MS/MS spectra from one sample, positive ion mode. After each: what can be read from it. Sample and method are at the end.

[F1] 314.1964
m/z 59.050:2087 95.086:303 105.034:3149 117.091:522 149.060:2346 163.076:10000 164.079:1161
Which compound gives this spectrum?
Likely formula C16H24O5 ([M+NH4]+, ion C16H28NO5+). Likely class: Benzene and substituted derivatives. Observed at 3.3 min.
Peak formulas, by exact mass: 59.050 C3H7O+; 105.034 C7H5O+; 117.091 C6H13O2+ (C10H15NO3 lost); 149.060 C9H9O2+ (C7H19NO3 lost); 163.076 C10H11O2+ (C6H17NO3 lost)

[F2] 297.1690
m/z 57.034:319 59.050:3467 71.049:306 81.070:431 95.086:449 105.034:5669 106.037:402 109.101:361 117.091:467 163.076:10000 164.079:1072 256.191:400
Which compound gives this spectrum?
Likely formula C16H24O5 ([M+H]+, ion C16H25O5+). Likely class: Benzene and substituted derivatives. Observed at 3.3 min.
Candidates for C16H24O5 [M+H]+, with the chance of each: CC(CO)OCC(C)OCC(C)OC(=O)c1ccccc1, p=0.19; 2-[2-(2-hydroxypropoxy)propoxy]propyl benzoate, CC(O)COC(C)COC(C)COC(=O)c1ccccc1, p=0.05; none of these, p=0.76
Peak formulas, by exact mass: 59.050 C3H7O+; 81.070 C6H9+; 95.086 C7H11+; 105.034 C7H5O+ (C9H20O4 lost); 117.091 C6H13O2+ (C10H12O3 lost); 163.076 C10H11O2+ (C6H14O3 lost)

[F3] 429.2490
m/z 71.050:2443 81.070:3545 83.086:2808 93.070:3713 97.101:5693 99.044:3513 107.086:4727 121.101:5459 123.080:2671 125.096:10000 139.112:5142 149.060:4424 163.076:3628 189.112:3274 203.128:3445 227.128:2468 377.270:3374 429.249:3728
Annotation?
Ion formula C22H37O8+; adduct and structure open. Observed at 3.3 min.
Peak formulas, by exact mass: 71.050 C4H7O+; 81.070 C6H9+; 83.086 C6H11+; 93.070 C7H9+; 97.101 C7H13+; 99.044 C5H7O2+; 107.086 C8H11+; 121.101 C9H13+; 123.080 C8H11O+; 125.096 C8H13O+; 139.112 C9H15O+; 149.060 C9H9O2+; 163.076 C10H11O2+; 189.112 C9H17O4+; 203.128 C10H19O4+; 227.128 C12H19O4+; 429.249 precursor

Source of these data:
Organism or sample type: Homo sapiens
Instrument: Q Exactive
Material: oral cavity swab
Extract: ethanol-water (9:1)
Time: day 9
Method: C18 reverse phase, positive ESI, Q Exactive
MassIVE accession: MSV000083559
